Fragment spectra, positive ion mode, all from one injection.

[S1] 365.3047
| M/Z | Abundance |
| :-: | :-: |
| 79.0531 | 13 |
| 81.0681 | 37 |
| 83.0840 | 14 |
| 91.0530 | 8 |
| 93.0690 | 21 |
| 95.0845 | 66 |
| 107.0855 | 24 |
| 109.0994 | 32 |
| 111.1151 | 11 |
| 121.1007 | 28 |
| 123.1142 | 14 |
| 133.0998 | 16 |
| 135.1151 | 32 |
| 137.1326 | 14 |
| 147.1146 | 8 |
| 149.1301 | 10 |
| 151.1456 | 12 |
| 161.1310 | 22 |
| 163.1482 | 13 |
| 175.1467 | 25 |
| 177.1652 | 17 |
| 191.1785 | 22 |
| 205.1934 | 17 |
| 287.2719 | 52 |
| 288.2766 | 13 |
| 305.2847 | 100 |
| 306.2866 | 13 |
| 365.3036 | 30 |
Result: The ion is C23H41O3+. RT 6.5 min.
Peak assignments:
- 79.0531 = C6H7+
- 83.0840 = C6H11+
- 91.0530 = C7H7+
- 93.0690 = C7H9+
- 95.0845 = C7H11+
- 107.0855 = C8H11+
- 121.1007 = C9H13+
- 133.0998 = C10H13+
- 135.1151 = C10H15+
- 137.1326 = C10H17+
- 161.1310 = C12H17+
- 163.1482 = C12H19+
- 175.1467 = C13H19+
- 191.1785 = C14H23+
- 205.1934 = C15H25+
- 287.2719 = C21H35+ (C2H6O3 lost)
- 305.2847 = C21H37O+ (C2H4O2 lost)
- 365.3036 = C23H41O3+ precursor

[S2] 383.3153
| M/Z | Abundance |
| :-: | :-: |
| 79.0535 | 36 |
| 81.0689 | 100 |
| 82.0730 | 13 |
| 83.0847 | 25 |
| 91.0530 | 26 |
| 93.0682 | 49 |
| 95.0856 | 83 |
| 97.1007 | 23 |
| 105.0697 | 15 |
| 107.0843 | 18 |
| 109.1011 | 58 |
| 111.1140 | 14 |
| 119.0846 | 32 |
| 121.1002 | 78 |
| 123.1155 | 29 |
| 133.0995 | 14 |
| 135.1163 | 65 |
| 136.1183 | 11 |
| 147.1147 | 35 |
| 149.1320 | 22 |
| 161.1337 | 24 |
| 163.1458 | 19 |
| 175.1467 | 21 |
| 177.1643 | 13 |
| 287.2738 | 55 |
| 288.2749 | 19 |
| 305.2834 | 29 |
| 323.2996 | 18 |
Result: Likely formula C23H42O4 ([M+H]+, ion C23H43O4+). Class: Fatty Acyls. RT 6.5 min.
Peak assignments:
- 79.0535 = C6H7+
- 81.0689 = C6H9+
- 83.0847 = C6H11+
- 91.0530 = C7H7+
- 95.0856 = C7H11+
- 97.1007 = C7H13+
- 105.0697 = C8H9+
- 107.0843 = C8H11+
- 109.1011 = C8H13+
- 119.0846 = C9H11+
- 121.1002 = C9H13+
- 123.1155 = C9H15+
- 133.0995 = C10H13+
- 135.1163 = C10H15+
- 149.1320 = C11H17+
- 175.1467 = C13H19+
- 177.1643 = C13H21+
- 287.2738 = C21H35+ (C2H8O4 lost)
- 305.2834 = C21H37O+ (C2H6O3 lost)
Possible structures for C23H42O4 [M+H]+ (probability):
- 0.37 2,4-dihydroxyhenicosa-12,15-dienyl acetate, CCCCCC=CCC=CCCCCCCCC(O)CC(O)COC(C)=O
- 0.63 none of these

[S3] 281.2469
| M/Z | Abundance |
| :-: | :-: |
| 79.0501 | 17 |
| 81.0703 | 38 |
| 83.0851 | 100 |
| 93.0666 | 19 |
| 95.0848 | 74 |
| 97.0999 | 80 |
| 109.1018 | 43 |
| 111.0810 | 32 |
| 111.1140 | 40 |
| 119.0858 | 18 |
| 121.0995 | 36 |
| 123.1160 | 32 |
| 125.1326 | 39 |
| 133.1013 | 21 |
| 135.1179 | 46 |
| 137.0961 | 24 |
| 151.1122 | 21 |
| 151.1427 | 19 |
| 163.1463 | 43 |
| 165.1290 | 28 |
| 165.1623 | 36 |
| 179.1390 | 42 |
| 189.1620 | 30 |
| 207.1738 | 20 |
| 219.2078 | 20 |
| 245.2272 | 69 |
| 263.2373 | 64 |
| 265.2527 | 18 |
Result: The ion is C18H33O2+. Class: Fatty Acyls. RT 6.5 min.
Peak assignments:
- 81.0703 = C6H9+
- 83.0851 = C6H11+
- 95.0848 = C7H11+
- 97.0999 = C7H13+
- 109.1018 = C8H13+
- 111.0810 = C7H11O+
- 119.0858 = C9H11+
- 121.0995 = C9H13+
- 123.1160 = C9H15+
- 125.1326 = C9H17+
- 133.1013 = C10H13+
- 137.0961 = C9H13O+
- 151.1122 = C10H15O+
- 163.1463 = C12H19+
- 165.1623 = C12H21+
- 207.1738 = C14H23O+ (C4H10O lost)
- 263.2373 = C18H31O+ (H2O lost)

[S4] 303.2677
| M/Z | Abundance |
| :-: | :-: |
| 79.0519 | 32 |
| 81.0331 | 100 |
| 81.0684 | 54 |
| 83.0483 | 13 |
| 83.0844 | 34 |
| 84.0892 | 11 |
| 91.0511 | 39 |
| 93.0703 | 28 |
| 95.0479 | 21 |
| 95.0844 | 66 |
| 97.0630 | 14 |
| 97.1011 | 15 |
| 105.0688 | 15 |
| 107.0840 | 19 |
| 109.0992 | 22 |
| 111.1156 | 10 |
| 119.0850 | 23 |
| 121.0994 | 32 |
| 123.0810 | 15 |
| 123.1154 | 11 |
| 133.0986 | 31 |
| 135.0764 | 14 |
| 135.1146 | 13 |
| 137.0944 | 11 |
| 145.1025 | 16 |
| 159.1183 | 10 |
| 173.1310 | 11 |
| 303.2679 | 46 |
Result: The ion is C21H35O+. RT 6.5 min.
Peak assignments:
- 81.0331 = C5H5O+
- 81.0684 = C6H9+
- 83.0483 = C5H7O+
- 83.0844 = C6H11+
- 93.0703 = C7H9+
- 95.0479 = C6H7O+
- 95.0844 = C7H11+
- 97.1011 = C7H13+
- 105.0688 = C8H9+
- 107.0840 = C8H11+
- 111.1156 = C8H15+
- 119.0850 = C9H11+
- 123.0810 = C8H11O+
- 123.1154 = C9H15+
- 137.0944 = C9H13O+
- 173.1310 = C13H17+
- 303.2679 = C21H35O+ precursor
Possible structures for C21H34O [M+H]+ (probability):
- 0.11 2-[(8Z,11Z)-heptadeca-8,11-dienyl]furan, CCCCCC=CCC=CCCCCCCCc1ccco1
- 0.89 none of these

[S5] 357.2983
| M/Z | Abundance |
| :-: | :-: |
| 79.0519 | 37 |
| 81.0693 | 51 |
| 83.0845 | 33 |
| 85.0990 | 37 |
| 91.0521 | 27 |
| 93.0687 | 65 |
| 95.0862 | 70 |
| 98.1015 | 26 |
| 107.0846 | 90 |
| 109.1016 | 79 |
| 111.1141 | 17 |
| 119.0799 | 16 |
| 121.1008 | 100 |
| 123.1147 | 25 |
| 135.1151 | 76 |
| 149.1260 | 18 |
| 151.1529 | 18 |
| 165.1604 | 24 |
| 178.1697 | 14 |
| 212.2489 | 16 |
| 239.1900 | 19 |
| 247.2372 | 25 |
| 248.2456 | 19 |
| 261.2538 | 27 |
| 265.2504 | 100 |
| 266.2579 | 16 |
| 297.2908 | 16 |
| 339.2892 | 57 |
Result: C21H40O4, [M+H]+: MG 18:1 or an isomer (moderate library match). The chain is known only by its carbons and double bonds. Belongs to monoacylglycerol. RT 6.5 min.
Peak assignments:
- 81.0693 = C6H9+
- 83.0845 = C6H11+
- 93.0687 = C7H9+
- 95.0862 = C7H11+
- 107.0846 = C8H11+
- 109.1016 = C8H13+
- 121.1008 = C9H13+
- 135.1151 = C10H15+
- 265.2504 = C18H33O+ (C3H8O3 lost)
- 339.2892 = C21H39O3+ (H2O lost)

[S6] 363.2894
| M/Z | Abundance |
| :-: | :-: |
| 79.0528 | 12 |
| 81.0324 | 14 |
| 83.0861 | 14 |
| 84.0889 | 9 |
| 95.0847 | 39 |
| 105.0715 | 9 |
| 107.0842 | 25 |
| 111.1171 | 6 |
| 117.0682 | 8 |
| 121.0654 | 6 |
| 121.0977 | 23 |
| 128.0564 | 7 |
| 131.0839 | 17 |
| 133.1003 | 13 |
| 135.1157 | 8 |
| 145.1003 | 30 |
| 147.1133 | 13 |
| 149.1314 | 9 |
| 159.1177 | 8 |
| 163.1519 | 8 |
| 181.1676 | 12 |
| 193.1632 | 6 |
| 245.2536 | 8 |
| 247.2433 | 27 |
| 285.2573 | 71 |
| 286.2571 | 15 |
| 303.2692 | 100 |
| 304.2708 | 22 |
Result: The ion is C23H39O3+. RT 6.6 min.
Peak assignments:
- 79.0528 = C6H7+
- 81.0324 = C5H5O+
- 83.0861 = C6H11+
- 95.0847 = C7H11+
- 107.0842 = C8H11+
- 111.1171 = C8H15+
- 117.0682 = C9H9+
- 121.0654 = C8H9O+
- 131.0839 = C10H11+
- 133.1003 = C10H13+
- 135.1157 = C10H15+
- 145.1003 = C11H13+
- 149.1314 = C11H17+
- 285.2573 = C21H33+ (C2H6O3 lost)
- 303.2692 = C21H35O+ (C2H4O2 lost)

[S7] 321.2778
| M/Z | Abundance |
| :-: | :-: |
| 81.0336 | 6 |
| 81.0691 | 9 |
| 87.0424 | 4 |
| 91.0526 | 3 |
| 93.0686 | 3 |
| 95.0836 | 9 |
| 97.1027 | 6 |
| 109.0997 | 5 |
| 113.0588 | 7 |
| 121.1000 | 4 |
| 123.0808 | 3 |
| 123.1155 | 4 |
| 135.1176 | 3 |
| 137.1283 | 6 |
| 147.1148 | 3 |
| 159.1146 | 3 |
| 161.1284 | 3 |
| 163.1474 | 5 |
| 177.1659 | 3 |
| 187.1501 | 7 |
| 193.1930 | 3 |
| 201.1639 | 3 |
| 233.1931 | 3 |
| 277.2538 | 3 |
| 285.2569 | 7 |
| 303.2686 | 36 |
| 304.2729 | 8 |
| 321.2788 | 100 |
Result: The ion is C21H37O2+. RT 6.6 min.
Peak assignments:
- 81.0336 = C5H5O+
- 81.0691 = C6H9+
- 93.0686 = C7H9+
- 109.0997 = C8H13+
- 113.0588 = C6H9O2+
- 121.1000 = C9H13+
- 123.0808 = C8H11O+
- 123.1155 = C9H15+
- 163.1474 = C12H19+
- 193.1930 = C14H25+
- 285.2569 = C21H33+ (2 H2O lost)
- 303.2686 = C21H35O+ (H2O lost)
- 321.2788 = C21H37O2+ precursor

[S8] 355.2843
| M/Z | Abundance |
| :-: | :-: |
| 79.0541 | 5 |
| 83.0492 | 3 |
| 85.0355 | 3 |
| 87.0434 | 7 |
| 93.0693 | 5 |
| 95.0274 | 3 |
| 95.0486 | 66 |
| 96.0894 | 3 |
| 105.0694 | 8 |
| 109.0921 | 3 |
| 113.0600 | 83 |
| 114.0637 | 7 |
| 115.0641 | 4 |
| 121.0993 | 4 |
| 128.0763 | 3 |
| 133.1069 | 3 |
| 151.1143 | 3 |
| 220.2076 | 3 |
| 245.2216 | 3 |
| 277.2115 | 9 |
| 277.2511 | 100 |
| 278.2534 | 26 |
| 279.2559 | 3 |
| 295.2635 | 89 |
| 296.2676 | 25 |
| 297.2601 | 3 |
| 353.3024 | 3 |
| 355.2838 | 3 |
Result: Likely formula C21H38O4 ([M+H]+, ion C21H39O4+). RT 6.7 min.
Peak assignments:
- 79.0541 = C6H7+
- 87.0434 = C4H7O2+
- 93.0693 = C7H9+
- 95.0486 = C6H7O+
- 105.0694 = C8H9+
- 113.0600 = C6H9O2+
- 277.2511 = C19H33O+ (C2H6O3 lost)
- 295.2635 = C19H35O2+ (C2H4O2 lost)
- 355.2838 = C21H39O4+ precursor
Possible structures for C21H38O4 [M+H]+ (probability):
- 0.38 Persenone B, CCCCCCCCCCCCCC=CC(=O)CC(O)COC(C)=O
- 0.04 [(2R,3R,4R)-2-methyl-5-oxo-4-tetradecyloxolan-3-yl] acetate, CCCCCCCCCCCCCCC1C(=O)OC(C)C1OC(C)=O
- 0.03 7-(2-hydroxytetradecyl)-2,6-dioxabicyclo[3.3.1]nonan-3-one, CCCCCCCCCCCCC(O)CC1CC2CC(CC(=O)O2)O1
- 0.55 none of these

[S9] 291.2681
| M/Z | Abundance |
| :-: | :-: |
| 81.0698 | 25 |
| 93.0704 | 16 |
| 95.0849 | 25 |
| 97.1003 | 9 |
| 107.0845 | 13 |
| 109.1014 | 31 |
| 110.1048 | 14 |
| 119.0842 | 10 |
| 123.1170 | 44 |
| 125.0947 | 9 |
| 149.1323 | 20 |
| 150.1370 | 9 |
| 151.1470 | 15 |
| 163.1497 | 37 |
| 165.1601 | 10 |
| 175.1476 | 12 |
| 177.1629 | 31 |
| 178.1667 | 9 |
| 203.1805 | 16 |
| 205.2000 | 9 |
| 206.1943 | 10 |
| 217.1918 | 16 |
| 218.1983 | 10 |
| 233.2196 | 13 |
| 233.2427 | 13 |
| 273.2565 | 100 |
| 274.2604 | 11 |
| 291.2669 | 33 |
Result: The ion is C20H35O+. RT 6.8 min.
Peak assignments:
- 81.0698 = C6H9+
- 93.0704 = C7H9+
- 95.0849 = C7H11+
- 97.1003 = C7H13+
- 107.0845 = C8H11+
- 109.1014 = C8H13+
- 119.0842 = C9H11+
- 123.1170 = C9H15+
- 125.0947 = C8H13O+
- 149.1323 = C11H17+
- 151.1470 = C11H19+
- 175.1476 = C13H19+
- 177.1629 = C13H21+
- 273.2565 = C20H33+ (H2O lost)
- 291.2669 = C20H35O+ precursor

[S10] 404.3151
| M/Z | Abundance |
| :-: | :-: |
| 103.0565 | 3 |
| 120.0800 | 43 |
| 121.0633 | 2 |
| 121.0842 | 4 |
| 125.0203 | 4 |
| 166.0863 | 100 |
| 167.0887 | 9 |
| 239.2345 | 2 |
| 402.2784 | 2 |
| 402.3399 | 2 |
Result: [M+H]+ of Phe-C16:0 (C25H41NO3); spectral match. C(CCCCCCCCCC)CCCCC(=O)NC(Cc1ccccc1)C(=O)O The spectrum does not separate it from FA 16:0 amide of phenylalanine. RT 6.8 min.
Peak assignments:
- 120.0800 = C8H10N+
- 166.0863 = C9H12NO2+

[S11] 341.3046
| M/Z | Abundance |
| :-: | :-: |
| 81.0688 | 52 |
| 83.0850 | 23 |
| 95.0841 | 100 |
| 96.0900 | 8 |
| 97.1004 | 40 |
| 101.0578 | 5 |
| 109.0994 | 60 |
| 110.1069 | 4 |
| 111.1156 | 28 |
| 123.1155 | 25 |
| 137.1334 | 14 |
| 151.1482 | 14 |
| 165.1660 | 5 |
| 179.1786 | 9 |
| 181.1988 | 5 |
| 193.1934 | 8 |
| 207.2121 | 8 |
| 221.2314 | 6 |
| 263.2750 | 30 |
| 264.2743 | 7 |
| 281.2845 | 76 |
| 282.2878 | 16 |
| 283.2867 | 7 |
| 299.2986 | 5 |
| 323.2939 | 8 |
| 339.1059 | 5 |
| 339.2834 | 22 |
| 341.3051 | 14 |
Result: The ion is C21H41O3+. RT 6.8 min.
Peak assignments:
- 81.0688 = C6H9+
- 83.0850 = C6H11+
- 95.0841 = C7H11+
- 97.1004 = C7H13+
- 111.1156 = C8H15+
- 123.1155 = C9H15+
- 151.1482 = C11H19+
- 179.1786 = C13H23+
- 193.1934 = C14H25+
- 281.2845 = C19H37O+ (C2H4O2 lost)
- 323.2939 = C21H39O2+ (H2O lost)
- 341.3051 = C21H41O3+ precursor

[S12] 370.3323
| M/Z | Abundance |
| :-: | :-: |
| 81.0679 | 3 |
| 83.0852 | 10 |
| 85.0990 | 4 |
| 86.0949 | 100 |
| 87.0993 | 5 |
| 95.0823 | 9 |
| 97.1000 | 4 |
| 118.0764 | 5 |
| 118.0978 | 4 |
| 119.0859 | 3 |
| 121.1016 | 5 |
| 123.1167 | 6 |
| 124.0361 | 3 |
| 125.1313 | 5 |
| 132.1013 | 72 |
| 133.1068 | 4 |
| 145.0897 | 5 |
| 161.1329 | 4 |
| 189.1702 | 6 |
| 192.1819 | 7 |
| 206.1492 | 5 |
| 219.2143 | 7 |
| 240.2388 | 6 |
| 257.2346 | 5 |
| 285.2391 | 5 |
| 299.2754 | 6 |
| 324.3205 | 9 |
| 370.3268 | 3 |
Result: Likely formula C22H43NO3 ([M+H]+, ion C22H44NO3+). Class: Carboxylic acids and derivatives. RT 6.8 min.
Peak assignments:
- 83.0852 = C6H11+
- 86.0949 = C5H12N+
- 121.1016 = C9H13+
- 123.1167 = C9H15+
- 125.1313 = C9H17+
- 132.1013 = C6H14NO2+
- 161.1329 = C12H17+
- 285.2391 = C17H33O3+ (C5H11N lost)
- 370.3268 = C22H44NO3+ precursor
Possible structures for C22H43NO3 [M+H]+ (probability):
- 0.30 Leu-C16:0, CCCCCCCCCCCCCCCC(=O)NC(CC(C)C)C(=O)O
- 0.09 N-Palmitoyl isoleucine, CCCCCCCCCCCCCCCC(=O)NC(C(=O)O)C(C)CC
- 0.61 none of these

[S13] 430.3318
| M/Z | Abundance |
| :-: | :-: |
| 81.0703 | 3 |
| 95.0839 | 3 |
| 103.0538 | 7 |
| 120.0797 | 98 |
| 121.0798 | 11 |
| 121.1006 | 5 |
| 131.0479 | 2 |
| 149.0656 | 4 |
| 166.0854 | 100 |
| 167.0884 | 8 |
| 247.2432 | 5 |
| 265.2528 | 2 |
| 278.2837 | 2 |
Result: Likely formula C27H43NO3 ([M+H]+, ion C27H44NO3+). Class: Carboxylic acids and derivatives. RT 7.0 min.
Peak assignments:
- 103.0538 = C8H7+
- 120.0797 = C8H10N+
- 121.1006 = C9H13+
- 166.0854 = C9H12NO2+

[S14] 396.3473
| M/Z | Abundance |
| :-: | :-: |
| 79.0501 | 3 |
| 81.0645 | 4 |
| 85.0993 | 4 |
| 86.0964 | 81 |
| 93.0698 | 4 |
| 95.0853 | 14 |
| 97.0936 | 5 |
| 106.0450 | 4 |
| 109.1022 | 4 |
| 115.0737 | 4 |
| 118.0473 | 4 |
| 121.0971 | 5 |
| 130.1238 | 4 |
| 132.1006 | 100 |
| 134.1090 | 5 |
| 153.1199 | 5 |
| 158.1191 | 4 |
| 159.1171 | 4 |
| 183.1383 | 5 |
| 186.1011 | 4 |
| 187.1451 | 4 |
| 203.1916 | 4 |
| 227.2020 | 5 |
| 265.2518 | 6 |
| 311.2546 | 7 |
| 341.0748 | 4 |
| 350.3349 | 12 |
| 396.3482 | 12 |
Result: Likely formula C24H45NO3 ([M+H]+, ion C24H46NO3+). Class: Carboxylic acids and derivatives. RT 7.0 min.
Peak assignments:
- 86.0964 = C5H12N+
- 95.0853 = C7H11+
- 132.1006 = C6H14NO2+
- 183.1383 = C11H19O2+
- 265.2518 = C18H33O+
- 311.2546 = C19H35O3+ (C5H11N lost)
- 396.3482 = C24H46NO3+ precursor

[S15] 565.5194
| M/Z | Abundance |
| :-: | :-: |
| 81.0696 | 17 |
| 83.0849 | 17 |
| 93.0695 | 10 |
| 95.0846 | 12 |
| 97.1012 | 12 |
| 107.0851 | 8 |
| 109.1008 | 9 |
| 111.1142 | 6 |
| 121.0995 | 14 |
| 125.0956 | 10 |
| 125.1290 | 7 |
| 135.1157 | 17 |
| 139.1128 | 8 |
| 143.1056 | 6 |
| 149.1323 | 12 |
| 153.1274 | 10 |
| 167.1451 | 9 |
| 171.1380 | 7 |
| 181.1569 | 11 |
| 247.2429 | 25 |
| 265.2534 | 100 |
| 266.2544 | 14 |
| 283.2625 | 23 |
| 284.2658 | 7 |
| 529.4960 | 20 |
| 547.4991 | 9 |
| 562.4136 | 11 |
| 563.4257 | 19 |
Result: The ion is C36H69O4+. Class: Fatty Acyls. RT 7.0 min.
Peak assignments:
- 81.0696 = C6H9+
- 83.0849 = C6H11+
- 93.0695 = C7H9+
- 95.0846 = C7H11+
- 97.1012 = C7H13+
- 107.0851 = C8H11+
- 109.1008 = C8H13+
- 121.0995 = C9H13+
- 125.0956 = C8H13O+
- 135.1157 = C10H15+
- 143.1056 = C8H15O2+
- 149.1323 = C11H17+
- 153.1274 = C10H17O+
- 171.1380 = C10H19O2+
- 181.1569 = C12H21O+
- 265.2534 = C18H33O+
- 283.2625 = C18H35O2+
- 529.4960 = C36H65O2+ (2 H2O lost)

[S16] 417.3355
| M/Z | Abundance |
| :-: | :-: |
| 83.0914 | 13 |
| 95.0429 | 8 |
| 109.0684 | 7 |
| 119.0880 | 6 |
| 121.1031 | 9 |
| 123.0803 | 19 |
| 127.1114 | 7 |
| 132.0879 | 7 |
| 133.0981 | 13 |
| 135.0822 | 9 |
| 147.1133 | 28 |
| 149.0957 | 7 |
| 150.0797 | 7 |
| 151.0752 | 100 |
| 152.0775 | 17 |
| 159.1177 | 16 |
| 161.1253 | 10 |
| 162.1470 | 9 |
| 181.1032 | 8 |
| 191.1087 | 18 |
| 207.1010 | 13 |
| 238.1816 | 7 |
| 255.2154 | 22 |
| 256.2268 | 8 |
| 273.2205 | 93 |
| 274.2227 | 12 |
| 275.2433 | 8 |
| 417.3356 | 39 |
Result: The ion is C27H45O3+. RT 7.2 min.
Peak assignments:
- 123.0803 = C8H11O+
- 127.1114 = C8H15O+
- 149.0957 = C10H13O+
- 151.0752 = C9H11O2+
- 207.1010 = C12H15O3+
- 273.2205 = C19H29O+
- 417.3356 = C27H45O3+ precursor
Possible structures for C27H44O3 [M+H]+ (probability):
- 0.10 CC1CCC2(OC1)OC1CC3C4CCC5CCC(O)CC5(C)C4CCC3(C)C1C2C
- 0.09 Tigogenin, CC1CCC2(OC1)OC1CC3C4CCC5CC(O)CCC5(C)C4CCC3(C)C1C2C
- 0.06 CC1=C(CCC(C)CO)OC2CC3C4CCC5CC(O)CCC5(C)C4CCC3(C)C12
- 0.05 CC1CCC2(OC1)OC1CC3C4CCC5CCCCC5(C)C4CC(O)C3(C)C1C2C
- 0.70 none of these

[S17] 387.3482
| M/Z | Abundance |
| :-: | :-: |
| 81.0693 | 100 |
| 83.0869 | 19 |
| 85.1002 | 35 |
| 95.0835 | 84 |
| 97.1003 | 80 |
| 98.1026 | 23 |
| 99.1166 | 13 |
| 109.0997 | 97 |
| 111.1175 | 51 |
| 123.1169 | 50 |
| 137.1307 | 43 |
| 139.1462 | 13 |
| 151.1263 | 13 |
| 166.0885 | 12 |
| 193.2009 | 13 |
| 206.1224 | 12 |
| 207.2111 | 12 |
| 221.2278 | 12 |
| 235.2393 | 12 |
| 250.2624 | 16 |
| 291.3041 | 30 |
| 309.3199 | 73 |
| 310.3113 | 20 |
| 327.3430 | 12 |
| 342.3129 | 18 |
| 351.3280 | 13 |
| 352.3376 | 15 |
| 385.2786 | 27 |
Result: Likely formula C23H46O4 ([M+H]+, ion C23H47O4+). Class: Fatty Acyls. RT 7.6 min.
Peak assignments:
- 81.0693 = C6H9+
- 85.1002 = C6H13+
- 97.1003 = C7H13+
- 99.1166 = C7H15+
- 109.0997 = C8H13+
- 111.1175 = C8H15+
- 123.1169 = C9H15+
- 137.1307 = C10H17+
- 207.2111 = C15H27+
- 291.3041 = C21H39+ (C2H8O4 lost)
Possible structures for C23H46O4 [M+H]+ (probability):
- 0.19 CCCCCCCCCCCCCCCCCC(O)CC(O)COC(C)=O (in silico)
- 0.81 none of these

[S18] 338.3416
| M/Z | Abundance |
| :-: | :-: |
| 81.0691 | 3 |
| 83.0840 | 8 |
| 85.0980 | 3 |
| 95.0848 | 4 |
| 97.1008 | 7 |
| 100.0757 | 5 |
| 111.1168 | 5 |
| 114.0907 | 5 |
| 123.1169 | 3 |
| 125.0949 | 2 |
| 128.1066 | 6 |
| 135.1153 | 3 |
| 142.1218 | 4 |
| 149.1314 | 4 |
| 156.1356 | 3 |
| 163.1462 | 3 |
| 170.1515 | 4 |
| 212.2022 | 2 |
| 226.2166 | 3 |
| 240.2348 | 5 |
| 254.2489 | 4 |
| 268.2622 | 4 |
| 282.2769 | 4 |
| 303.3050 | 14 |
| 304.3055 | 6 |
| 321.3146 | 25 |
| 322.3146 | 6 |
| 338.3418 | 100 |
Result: Likely formula C22H43NO ([M+H]+, ion C22H44NO+). Class: Fatty Acyls. RT 7.9 min.
Peak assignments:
- 81.0691 = C6H9+
- 83.0840 = C6H11+
- 95.0848 = C7H11+
- 97.1008 = C7H13+
- 100.0757 = C5H10NO+
- 111.1168 = C8H15+
- 114.0907 = C6H12NO+
- 123.1169 = C9H15+
- 125.0949 = C8H13O+
- 128.1066 = C7H14NO+
- 135.1153 = C10H15+
- 142.1218 = C8H16NO+
- 149.1314 = C11H17+
- 226.2166 = C14H28NO+
- 268.2622 = C17H34NO+ (C5H10 lost)
- 282.2769 = C18H36NO+ (C4H8 lost)
- 303.3050 = C22H39+ (H2O + NH3 lost)
- 321.3146 = C22H41O+ (NH3 lost)
- 338.3418 = C22H44NO+ precursor

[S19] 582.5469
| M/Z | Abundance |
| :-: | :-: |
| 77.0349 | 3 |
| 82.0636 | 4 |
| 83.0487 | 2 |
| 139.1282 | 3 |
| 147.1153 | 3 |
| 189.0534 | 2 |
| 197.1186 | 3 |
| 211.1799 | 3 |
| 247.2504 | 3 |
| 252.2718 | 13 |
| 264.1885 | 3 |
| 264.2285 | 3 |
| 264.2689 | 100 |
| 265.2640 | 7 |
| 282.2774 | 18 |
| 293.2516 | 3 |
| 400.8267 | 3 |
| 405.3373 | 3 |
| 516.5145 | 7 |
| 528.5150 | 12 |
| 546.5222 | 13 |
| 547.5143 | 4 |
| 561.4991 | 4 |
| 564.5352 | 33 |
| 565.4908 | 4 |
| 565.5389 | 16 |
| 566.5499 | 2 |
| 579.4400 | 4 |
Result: Likely formula C36H71NO4 ([M+H]+, ion C36H72NO4+). Class: Sphingolipids. RT 8.4 min.
Peak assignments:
- 82.0636 = C5H8N+
- 264.2689 = C18H34N+
- 282.2774 = C18H36NO+
- 516.5145 = C35H66NO+ (CH6O3 lost)
- 528.5150 = C36H66NO+ (3 H2O lost)
- 546.5222 = C36H68NO2+ (2 H2O lost)
- 564.5352 = C36H70NO3+ (H2O lost)

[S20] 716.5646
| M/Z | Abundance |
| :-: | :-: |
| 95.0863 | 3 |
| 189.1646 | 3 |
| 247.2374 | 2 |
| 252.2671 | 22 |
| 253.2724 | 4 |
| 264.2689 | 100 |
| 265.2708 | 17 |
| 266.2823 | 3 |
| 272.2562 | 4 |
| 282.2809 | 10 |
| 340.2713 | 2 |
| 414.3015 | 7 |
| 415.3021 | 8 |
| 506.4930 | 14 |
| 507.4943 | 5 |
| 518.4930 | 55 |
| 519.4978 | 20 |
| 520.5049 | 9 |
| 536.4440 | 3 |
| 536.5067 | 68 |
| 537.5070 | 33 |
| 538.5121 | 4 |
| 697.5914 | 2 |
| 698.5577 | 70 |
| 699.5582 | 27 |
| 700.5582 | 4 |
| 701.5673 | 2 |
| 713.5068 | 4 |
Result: Likely formula C40H77NO9 ([M+H]+, ion C40H78NO9+). Class: Sphingolipids. RT 8.4 min.
Peak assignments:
- 252.2671 = C17H34N+
- 264.2689 = C18H34N+
- 415.3021 = C23H43O6+
- 506.4930 = C33H64NO2+
- 518.4930 = C34H64NO2+
- 520.5049 = C34H66NO2+
- 698.5577 = C40H76NO8+ (H2O lost)

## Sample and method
Sample origin: Homo sapiens
Mass spectrometer: maXis
Study design: Fecal samples from a twin cohort were analysed by untargeted LC-MS to find non-invasive biomarkers of disease severity in non-alcoholic fatty liver disease. Healthy participants are compared with people with liver cirrhosis.
Run details: material: feces; method: reverse phase C18, ESI positive, maXis II; clinical group: healthy; extract: methanol-water (1:1)
Study: twin study
